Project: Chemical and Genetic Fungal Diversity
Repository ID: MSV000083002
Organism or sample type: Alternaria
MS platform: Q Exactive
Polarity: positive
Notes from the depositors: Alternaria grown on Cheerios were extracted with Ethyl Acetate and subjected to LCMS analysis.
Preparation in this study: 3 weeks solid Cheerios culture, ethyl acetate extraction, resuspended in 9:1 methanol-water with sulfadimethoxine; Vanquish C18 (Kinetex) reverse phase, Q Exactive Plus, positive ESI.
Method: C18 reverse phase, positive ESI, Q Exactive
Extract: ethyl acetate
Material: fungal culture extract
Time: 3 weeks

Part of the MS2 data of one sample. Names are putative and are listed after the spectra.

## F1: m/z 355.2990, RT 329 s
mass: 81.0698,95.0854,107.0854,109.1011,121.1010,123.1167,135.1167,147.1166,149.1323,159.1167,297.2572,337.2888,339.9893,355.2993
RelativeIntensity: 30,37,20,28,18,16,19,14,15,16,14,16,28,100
ann: C6H9+,C7H11+,C8H11+,C8H13+,-,C9H15+,C10H15+,C11H15+,C11H17+,C12H15+,C22H33+ loss of C3H6O,C25H37+ loss of H2O,-,precursor
## F2: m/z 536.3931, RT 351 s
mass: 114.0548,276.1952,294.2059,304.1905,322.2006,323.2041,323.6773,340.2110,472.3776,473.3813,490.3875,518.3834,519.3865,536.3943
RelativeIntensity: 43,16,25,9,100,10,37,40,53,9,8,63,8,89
ann: C5H8NO2+,C17H26NO2+,C17H28NO3+,C18H26NO3+,C18H28NO4+,-,-,C18H30NO5+,C30H50NO3+ loss of CH2O2 + H2O,-,C30H52NO4+ loss of CH2O2,C31H52NO5+ loss of H2O,-,precursor
## F3: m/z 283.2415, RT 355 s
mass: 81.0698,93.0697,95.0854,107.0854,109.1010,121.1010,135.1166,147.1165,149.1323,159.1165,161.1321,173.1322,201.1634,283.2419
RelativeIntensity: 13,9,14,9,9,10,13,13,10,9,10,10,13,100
ann: C6H9+,C7H9+,C7H11+,C8H11+,C8H13+,-,C10H15+,C11H15+,C11H17+,C12H15+,C12H17+,C13H17+,C15H21+ loss of C6H10,precursor
## F4: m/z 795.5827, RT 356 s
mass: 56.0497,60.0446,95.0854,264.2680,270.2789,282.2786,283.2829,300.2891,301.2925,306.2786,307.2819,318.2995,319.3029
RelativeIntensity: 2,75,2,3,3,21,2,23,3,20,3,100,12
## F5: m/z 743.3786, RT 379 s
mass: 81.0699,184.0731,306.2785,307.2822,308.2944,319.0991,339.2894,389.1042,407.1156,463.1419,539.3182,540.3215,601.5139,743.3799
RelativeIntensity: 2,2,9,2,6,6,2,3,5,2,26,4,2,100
ann: C6H9+,-,-,-,-,C11H20NaO9+,C21H39O3+,C14H22NaO11+,C14H24NaO12+,C17H28NaO13+,C27H48NaO9+,-,-,precursor
## F6: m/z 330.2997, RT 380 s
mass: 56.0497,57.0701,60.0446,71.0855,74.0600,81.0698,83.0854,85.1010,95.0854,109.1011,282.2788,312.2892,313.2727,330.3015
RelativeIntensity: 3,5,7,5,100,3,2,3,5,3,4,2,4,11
ann: -,C4H9+,C2H6NO+,C5H11+,C3H8NO+,-,-,-,C7H11+,-,-,-,C19H37O3+ loss of NH3,precursor
## F7: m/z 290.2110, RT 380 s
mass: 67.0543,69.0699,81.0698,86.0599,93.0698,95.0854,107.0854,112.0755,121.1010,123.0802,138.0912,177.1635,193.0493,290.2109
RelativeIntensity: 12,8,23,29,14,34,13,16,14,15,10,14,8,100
ann: C5H7+,C5H9+,C6H9+,C4H8NO+,C7H9+,C7H11+,C8H11+,C6H10NO+,-,C8H11O+,C8H12NO+,C13H21+,-,precursor
## F8: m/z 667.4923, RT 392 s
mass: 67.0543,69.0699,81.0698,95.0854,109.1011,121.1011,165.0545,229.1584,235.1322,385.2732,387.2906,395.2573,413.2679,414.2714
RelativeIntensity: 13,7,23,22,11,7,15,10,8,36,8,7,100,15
ann: C5H7+,C5H9+,C6H9+,C7H11+,C8H13+,-,C9H9O3+,C16H21O+,C14H19O3+,C25H37O3+,-,C26H35O3+,C26H37O4+,-
## F9: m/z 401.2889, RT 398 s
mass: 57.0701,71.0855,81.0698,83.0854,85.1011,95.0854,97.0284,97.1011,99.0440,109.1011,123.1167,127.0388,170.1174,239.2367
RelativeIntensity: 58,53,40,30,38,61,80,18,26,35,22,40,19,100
ann: C4H9+,C5H11+,C6H9+,C6H11+,C6H13+,C7H11+,C5H5O2+,C7H13+,C5H7O2+,C8H13+,C9H15+,C6H7O3+,-,C16H31O+
## F10: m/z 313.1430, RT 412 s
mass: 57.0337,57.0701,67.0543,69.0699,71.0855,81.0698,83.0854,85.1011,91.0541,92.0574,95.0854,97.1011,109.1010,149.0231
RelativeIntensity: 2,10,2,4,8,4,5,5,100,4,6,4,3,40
ann: -,C4H9+,-,C5H9+,C5H11+,C6H9+,C6H11+,C6H13+,C7H7+,-,C7H11+,-,-,C8H5O3+
## F11: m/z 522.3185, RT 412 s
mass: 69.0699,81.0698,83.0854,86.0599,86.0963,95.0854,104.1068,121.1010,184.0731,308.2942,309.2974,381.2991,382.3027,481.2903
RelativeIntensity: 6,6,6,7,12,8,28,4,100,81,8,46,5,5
ann: C5H9+,C6H9+,C6H11+,C4H8NO+,C5H12N+,C7H11+,C5H14NO+,-,C5H15NO4P+,C20H38NO+,-,C23H41O4+,-,C23H46O8P+ loss of C2H3N
## F12: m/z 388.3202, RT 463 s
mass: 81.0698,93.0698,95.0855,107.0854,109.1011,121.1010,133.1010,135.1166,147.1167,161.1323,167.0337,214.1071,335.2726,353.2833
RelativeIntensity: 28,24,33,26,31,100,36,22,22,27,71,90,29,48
ann: C6H9+,C7H9+,C7H11+,C8H11+,C8H13+,-,C10H13+,C10H15+,C11H15+,C12H17+,-,-,C25H35+ loss of 2 H2O + NH3,C25H37O+ loss of H2O + NH3
## F13: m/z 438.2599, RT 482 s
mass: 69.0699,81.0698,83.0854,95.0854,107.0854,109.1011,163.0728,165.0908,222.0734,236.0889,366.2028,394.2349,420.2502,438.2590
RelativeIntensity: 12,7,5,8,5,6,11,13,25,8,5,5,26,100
ann: C5H9+,C6H9+,C6H11+,C7H11+,C8H11+,C8H13+,C8H12NaO2+,C10H13O2+,C9H13NNaO4+,C10H15NNaO4+,C21H29NNaO3+ loss of C4H8O,C23H33NNaO3+ loss of C2H4O,C25H35NNaO3+ loss of H2O,precursor
## F14: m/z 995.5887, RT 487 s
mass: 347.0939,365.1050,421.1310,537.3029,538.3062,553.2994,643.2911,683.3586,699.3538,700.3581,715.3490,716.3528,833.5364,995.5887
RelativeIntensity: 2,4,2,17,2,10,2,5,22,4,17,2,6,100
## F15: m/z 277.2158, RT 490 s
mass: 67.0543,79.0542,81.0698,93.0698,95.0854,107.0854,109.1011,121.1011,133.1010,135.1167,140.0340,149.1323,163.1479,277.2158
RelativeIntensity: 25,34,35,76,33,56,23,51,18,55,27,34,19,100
ann: C5H7+,C6H7+,C6H9+,C7H9+,C7H11+,C8H11+,C8H13+,-,C10H13+,C10H15+,-,C11H17+,C12H19+,precursor
## F16: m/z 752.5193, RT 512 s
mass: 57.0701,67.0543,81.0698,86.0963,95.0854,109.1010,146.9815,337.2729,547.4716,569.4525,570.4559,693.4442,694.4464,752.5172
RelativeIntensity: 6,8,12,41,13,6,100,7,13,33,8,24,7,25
ann: C4H9+,C5H7+,C6H9+,C5H12N+,C7H11+,C8H13+,C2H5NaO4P+,C21H37O3+,C35H63O4+,-,-,C37H67NaO8P+ loss of C3H9N,-,precursor
## F17: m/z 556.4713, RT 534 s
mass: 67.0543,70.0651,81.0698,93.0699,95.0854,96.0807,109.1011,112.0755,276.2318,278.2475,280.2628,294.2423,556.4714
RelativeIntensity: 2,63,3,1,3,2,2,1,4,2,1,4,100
ann: -,C4H8N+,C6H9+,-,C7H11+,-,-,-,C18H30NO+,-,-,C18H32NO2+,precursor
## F18: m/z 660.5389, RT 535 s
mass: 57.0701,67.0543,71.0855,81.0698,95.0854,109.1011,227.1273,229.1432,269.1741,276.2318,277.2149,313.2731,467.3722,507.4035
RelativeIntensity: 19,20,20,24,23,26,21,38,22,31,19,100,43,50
ann: C4H9+,C5H7+,C5H11+,C6H9+,C7H11+,C8H13+,C12H19O4+,C12H21O4+,C15H25O4+,C18H30NO+,C18H29O2+,C19H37O3+,-,-
## F19: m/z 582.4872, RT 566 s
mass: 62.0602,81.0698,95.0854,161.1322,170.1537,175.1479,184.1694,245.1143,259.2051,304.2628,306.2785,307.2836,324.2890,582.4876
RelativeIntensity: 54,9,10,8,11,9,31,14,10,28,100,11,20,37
ann: C2H8NO+,C6H9+,C7H11+,C12H17+,C10H20NO+,C13H19+,C11H22NO+,-,C18H27O+,C20H34NO+,C20H36NO+,-,C20H38NO2+,precursor
## F20: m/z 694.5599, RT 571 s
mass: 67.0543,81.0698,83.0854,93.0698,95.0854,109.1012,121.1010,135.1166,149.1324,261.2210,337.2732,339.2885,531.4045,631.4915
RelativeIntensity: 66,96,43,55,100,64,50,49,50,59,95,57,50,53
ann: C5H7+,C6H9+,C6H11+,C7H9+,C7H11+,C8H13+,-,C10H15+,C11H17+,C18H29O+,C21H37O3+,C21H39O3+,-,C39H67O6+ loss of C2H9NO
## F21: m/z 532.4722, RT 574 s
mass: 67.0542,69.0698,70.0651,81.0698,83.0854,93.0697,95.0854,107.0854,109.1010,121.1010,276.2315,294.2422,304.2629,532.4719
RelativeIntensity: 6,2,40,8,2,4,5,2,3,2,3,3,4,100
ann: C5H7+,C5H9+,C4H8N+,C6H9+,C6H11+,C7H9+,C7H11+,C8H11+,C8H13+,-,C18H30NO+,C18H32NO2+,C20H34NO+,precursor
## F22: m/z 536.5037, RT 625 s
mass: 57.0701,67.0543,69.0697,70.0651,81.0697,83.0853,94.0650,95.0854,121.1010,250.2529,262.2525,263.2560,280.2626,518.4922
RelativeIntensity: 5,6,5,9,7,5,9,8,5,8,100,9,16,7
ann: C4H9+,C5H7+,C5H9+,C4H8N+,C6H9+,C6H11+,C6H8N+,C7H11+,-,C17H32N+,C18H32N+,-,C18H34NO+,C34H64NO2+ loss of H2O
## F23: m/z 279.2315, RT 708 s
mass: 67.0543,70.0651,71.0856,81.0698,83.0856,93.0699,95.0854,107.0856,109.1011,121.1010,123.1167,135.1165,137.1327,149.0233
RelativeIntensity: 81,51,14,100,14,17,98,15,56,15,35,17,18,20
ann: C5H7+,-,C5H11+,C6H9+,C6H11+,C7H9+,C7H11+,C8H11+,C8H13+,-,C9H15+,C10H15+,C10H17+,-

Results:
F1 (355.2990): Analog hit: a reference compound | CC(C=O)=CCCC(C)C1CCC(C)C12CC=C(C)C(O)C2 | [M+H-H2O]+ | delta +68.0626 | +C5H8. Ion formula C25H39O+. The link is tentative.
F2 (536.3931): Tentative composition C31H54NO6+.
F3 (283.2415): Ion formula C21H31+; adduct and structure open.
Structure candidates for C21H34O2 [M+H-2H2O]+, most likely first: C=CC1CCC2C3C(O)CC4CC(O)CCC4(C)C3CCC12C (0.08); C=CC1CCC2C3CCC4CC(O)CCC4(C)C3CC(O)C12C (0.08); something else (0.84)
F4 (795.5827): Not annotated.
F5 (743.3786): C35H60NaO15+; most likely C35H60O15 as [M+Na]+. No structure assigned.
Structure candidates for C35H60O15 [M+Na]+, most likely first: COC(=O)CCCCCCCC=CCCCCCCC(C)OC1OC(COC(C)=O)C(O)C(O)C1OC1OC(COC(C)=O)C(O)C(O)C1O (0.12); CCCCCC=CCC=CCCCCCCCC(=O)OCC(O)COC1OC(COC2OC(COC(C)=O)C(O)C(O)C2O)C(O)C(O)C1O (in silico) (0.06); something else (0.82)
F6 (330.2997): Ion formula C19H40NO3+; adduct and structure open.
F7 (290.2110): Ion formula C18H28NO2+; adduct and structure open.
F8 (667.4923): Formula only (level 4): C42H66O6, [M+H]+.
F9 (401.2889): Ion formula C22H41O6+; adduct and structure open.
F10 (313.1430): Ion formula C19H21O4+; adduct and structure open. Likely class: Benzene and substituted derivatives.
F11 (522.3185): Ion formula C25H49NO8P+; adduct and structure open. Likely class: Glycerophospholipids.
F12 (388.3202): C25H42NO2+; most likely C25H38O2 as [M+NH4]+. No structure assigned.
F13 (438.2599): C25H37NNaO4+; most likely C25H37NO4 as [M+Na]+. No structure assigned.
F14 (995.5887): Unassigned.
F15 (277.2158): FA 18:3;O, C18H30O3, [M+H-H2O]+ (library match). Compound class: fatty acid.
F16 (752.5193): C40H76NNaO8P+; most likely C40H76NO8P as [M+Na]+. No structure assigned. Likely class: Glycerophospholipids.
F17 (556.4713): Tentative composition C36H62NO3+.
F18 (660.5389): Ion formula C37H74NO8+; adduct and structure open.
F19 (582.4872): Formula C38H63NO3 ([M+H]+), rings plus double bonds: 8. No structure assigned.
F20 (694.5599): Level 4: C41H75NO7 | [M+H]+.
F21 (532.4722): Tentative composition C34H62NO3+.
F22 (536.5037): C34H66NO3+; most likely C34H65NO3 as [M+H]+. No structure assigned. Likely class: Sphingolipids.
F23 (279.2315): [M+H-H2O]+ of FA 18:2;O, C18H32O3; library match, given at the level the spectrum supports. Class: fatty acid.
